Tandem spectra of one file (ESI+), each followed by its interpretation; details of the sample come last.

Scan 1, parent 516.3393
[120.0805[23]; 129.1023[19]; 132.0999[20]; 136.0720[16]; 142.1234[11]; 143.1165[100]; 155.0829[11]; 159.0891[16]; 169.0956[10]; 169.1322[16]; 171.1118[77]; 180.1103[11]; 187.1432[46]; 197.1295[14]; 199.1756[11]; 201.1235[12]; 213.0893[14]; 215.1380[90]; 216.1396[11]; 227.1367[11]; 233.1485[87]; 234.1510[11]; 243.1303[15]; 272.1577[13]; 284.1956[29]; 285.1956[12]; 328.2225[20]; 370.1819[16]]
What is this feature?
C24H46N5O7+; most likely C24H45N5O7 as [M+H]+. No structure assigned. Class: Carboxylic acids and derivatives. Estimated probability 0.93. RT 259 s.

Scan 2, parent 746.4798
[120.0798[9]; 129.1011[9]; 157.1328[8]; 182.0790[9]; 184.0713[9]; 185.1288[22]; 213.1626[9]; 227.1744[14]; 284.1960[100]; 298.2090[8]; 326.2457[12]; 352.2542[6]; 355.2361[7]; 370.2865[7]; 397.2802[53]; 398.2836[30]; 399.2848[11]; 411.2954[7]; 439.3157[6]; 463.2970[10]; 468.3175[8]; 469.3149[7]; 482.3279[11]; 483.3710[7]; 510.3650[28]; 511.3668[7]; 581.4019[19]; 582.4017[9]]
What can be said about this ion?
C38H64N7O8+; most likely C38H63N7O8 as [M+H]+. No structure assigned. Class: Polypeptides. Estimated probability 0.93. RT 289 s.

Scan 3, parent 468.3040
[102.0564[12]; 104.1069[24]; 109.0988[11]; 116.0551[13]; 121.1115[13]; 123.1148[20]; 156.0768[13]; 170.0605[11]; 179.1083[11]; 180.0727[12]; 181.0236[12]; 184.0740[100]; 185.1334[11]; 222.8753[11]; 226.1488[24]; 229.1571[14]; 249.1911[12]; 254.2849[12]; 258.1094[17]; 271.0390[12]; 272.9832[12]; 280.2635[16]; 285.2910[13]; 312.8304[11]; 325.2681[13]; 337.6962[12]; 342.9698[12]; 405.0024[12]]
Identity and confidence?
lysophosphatidylcholine; LPC 14:0; C22H46NO7P; [M+H]+. The spectrum gives chain length, not branching or attachment site. RT 342 s.

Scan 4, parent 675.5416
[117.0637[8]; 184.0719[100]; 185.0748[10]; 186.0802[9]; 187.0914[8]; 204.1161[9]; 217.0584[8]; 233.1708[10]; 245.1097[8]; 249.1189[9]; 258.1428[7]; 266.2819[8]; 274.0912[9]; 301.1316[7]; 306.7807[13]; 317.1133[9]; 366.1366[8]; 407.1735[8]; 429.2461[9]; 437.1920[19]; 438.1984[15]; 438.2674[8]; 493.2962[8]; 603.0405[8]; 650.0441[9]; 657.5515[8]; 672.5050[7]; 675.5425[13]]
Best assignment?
Fragments are those of a sphingomyelin. Mass fits SM 32:1;O2, C37H75N2O6P, as [M+H]+. RT 348 s.

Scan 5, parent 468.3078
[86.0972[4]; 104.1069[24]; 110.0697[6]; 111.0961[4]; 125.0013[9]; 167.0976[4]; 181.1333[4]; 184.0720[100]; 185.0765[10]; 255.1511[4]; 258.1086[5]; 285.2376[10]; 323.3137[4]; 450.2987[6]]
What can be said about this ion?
Level 3: LPC 14:0 | C22H46NO7P | [M+H]+. RT 364 s.

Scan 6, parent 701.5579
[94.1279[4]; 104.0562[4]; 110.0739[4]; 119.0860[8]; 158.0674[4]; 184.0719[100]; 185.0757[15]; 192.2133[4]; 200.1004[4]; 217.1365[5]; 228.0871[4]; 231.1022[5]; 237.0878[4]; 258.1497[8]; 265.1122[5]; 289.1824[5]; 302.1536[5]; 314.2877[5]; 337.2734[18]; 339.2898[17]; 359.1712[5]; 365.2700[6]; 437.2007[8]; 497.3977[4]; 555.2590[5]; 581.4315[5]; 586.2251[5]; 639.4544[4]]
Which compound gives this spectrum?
Lipid: SM 34:2;O2 (C39H77N2O6P, [M+H]+). Only the total of carbons and double bonds is known. RT 365 s.

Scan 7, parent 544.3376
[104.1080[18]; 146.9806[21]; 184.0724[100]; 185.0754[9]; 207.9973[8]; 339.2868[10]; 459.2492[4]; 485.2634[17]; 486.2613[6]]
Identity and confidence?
The ion is C26H52NNaO7P+. Class: Glycerophospholipids. Estimated probability 0.95. RT 391 s.

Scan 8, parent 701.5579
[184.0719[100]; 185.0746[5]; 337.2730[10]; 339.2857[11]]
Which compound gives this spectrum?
Lipid: SM 34:2;O2 (C39H77N2O6P, [M+H]+). Only the total of carbons and double bonds is known. RT 395 s.

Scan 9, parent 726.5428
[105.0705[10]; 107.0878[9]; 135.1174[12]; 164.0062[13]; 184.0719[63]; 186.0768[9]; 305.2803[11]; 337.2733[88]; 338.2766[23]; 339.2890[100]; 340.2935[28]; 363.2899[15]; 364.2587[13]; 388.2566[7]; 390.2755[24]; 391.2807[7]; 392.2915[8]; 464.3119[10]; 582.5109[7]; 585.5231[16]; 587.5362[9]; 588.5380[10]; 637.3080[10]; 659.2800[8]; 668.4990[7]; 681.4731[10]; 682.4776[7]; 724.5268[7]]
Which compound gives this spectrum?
The ion is C41H77NO7P+. Class: Glycerophospholipids. Estimated probability 0.99. RT 496 s.

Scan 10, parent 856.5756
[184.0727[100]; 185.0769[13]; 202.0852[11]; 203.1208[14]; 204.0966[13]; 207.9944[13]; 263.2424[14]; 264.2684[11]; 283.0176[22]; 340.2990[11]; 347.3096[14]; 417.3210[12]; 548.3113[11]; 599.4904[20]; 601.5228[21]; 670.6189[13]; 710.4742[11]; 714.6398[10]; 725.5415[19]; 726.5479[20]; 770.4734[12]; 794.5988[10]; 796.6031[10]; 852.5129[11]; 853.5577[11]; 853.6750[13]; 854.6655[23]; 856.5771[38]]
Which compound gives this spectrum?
Fragments are those of a phosphatidylcholine. Mass fits PC 42:9, C50H82NO8P, as [M+H]+. RT 532 s.

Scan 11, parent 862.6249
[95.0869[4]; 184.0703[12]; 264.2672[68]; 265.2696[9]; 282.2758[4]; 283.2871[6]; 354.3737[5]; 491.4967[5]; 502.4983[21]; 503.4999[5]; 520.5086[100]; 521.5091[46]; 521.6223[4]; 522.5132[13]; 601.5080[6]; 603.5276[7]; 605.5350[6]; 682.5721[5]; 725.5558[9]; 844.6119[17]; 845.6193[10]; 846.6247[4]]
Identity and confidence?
Tentative: Hex2Cer 18:1;O2/16:0 (C46H87NO13, [M+H]+). Class: dihexosylceramide. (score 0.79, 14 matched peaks). RT 577 s.

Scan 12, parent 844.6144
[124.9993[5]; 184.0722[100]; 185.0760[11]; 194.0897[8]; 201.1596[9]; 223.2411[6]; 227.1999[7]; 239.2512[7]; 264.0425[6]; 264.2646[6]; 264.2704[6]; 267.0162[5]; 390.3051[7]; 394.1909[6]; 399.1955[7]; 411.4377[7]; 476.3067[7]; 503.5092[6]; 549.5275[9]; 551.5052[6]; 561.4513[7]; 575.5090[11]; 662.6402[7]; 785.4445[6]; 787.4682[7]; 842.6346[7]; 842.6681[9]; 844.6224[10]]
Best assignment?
[M+H]+ of PC O-42:8, C50H86NO7P (rule-based lipid annotation). RT 592 s.

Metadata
Species: Homo sapiens
Mass spectrometer: maXis
Study design: Sputum from cystic fibrosis patients was cultured at different pH values (5 to 8.5) to see how pH changes the sputum metabolome. Each patient sample is compared across the pH series, with uncultured sputum and a control series (Con) also included.
Treatment: uncultured sputum
Material: cystic fibrosis sputum
Clinical group: cystic fibrosis
Title: WinCF pH Experiment Dec 2015
MassIVE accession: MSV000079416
